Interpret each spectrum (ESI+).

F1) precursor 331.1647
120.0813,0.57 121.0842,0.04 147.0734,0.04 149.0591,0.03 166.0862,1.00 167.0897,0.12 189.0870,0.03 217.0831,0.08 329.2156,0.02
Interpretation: The ion is C18H23N2O4+. (p = 1.00). Observed at 71 s.

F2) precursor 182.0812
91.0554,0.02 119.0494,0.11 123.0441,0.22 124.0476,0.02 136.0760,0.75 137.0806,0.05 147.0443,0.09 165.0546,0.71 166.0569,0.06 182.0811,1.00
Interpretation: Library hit: Tyrosine; C9H11NO3; [M+H]+; NC(Cc1ccc(O)cc1)C(=O)O. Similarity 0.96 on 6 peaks. Observed at 25 s.

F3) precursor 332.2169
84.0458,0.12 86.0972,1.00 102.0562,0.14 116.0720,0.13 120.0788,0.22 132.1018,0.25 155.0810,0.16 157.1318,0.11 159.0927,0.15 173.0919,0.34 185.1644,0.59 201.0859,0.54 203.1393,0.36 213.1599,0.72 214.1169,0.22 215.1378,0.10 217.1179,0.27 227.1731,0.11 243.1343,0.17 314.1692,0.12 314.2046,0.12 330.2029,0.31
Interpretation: Peaks explained: 213.1599 C11H21N2O2+, 203.1393 C9H19N2O3+, 185.1644 C10H21N2O+, 86.0972 C5H12N+. Likely formula C15H29N3O5 ([M+H]+, ion C15H30N3O5+). (p = 0.91). Observed at 118 s.

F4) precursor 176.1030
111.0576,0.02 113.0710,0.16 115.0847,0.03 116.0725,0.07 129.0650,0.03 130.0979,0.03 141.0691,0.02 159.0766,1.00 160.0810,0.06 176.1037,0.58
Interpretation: Assigned ions: 159.0766 C6H11N2O3+, 113.0710 C5H9N2O+. [M+H]+ of Citrulline (C6H13N3O3); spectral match. N=C(O)NCCCC(N)C(=O)O. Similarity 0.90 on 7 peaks. Observed at 20 s.

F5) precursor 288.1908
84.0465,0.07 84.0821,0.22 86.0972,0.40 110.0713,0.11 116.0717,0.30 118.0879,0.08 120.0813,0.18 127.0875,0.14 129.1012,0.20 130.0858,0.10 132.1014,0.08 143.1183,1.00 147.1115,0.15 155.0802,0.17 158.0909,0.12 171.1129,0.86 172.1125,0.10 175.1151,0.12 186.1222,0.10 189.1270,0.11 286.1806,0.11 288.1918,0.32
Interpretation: Likely formula C13H25N3O4 ([M+H]+, ion C13H26N3O4+). (p = 0.97). Observed at 119 s.
Possible structures for C13H25N3O4 [M+H]+ (probability): Gly-Leu-Val, CC(C)CC(NC(=O)CN)C(=O)NC(C(=O)O)C(C)C, p=0.06; Gly-Ile-Val, CCC(C)C(NC(=O)CN)C(=O)NC(C(=O)O)C(C)C, p=0.04; none of these, p=0.90

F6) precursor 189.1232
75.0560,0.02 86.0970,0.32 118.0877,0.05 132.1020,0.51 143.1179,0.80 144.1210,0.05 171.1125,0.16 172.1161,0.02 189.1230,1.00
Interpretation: Main product ions: 143.1179 C7H15N2O+, 132.1020 C6H14NO2+. The ion is C8H17N2O3+. (p = 1.00). Observed at 85 s.

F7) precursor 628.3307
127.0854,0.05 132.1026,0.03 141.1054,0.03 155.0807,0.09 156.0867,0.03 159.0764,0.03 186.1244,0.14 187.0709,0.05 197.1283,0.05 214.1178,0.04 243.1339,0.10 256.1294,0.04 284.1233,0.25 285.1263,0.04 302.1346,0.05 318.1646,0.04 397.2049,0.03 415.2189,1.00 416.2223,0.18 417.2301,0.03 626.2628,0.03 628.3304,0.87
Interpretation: Fragment formulas: 415.2189 C18H31N4O7+, 243.1339 C11H19N2O4+, 186.1244 C8H16N3O2+. Likely formula C27H45N7O10 ([M+H]+, ion C27H46N7O10+). (p = 0.98). Observed at 151 s.
Possible structures for C27H45N7O10 [M+H]+ (probability): CCC(C)C(NC(=O)C(CCC(=O)O)NC(=O)CNC(=O)C1CCCN1C(=O)C(NC(=O)C(N)CC(N)=O)C(C)C)C(=O)O (in silico), p=0.08; CC(C)CC(NC(=O)C(CCC(=O)O)NC(=O)CNC(=O)C1CCCN1C(=O)C(NC(=O)C(N)CC(N)=O)C(C)C)C(=O)O (in silico), p=0.03; none of these, p=0.89

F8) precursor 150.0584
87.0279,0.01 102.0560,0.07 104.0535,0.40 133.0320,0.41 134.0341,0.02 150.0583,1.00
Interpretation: Peaks explained: 133.0320 C5H9O2S+, 104.0535 C4H10NS+, 102.0560 C4H8NO2+. [M+H]+ of C5H11NO2S: Methionine, CSCCC(N)C(=O)O. Likely class: Carboxylic acids and derivatives. (p = 0.91). Observed at 22 s.
Possible structures for C5H11NO2S [M+H]+ (probability): Methionine, CSCCC(N)C(=O)O, p=0.91; none of these, p=0.09

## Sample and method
Sample origin: Mus musculus
Acquired on: maXis
Method: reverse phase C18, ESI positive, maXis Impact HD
Genotype: wild type
Time: 11 months
Health: NASH, obesity, HCC
Antibiotics: none
Material: feces
Strain: C57Bl/6
Treatment: high-fat diet
Extract: ethanol-water (9:1)
Title: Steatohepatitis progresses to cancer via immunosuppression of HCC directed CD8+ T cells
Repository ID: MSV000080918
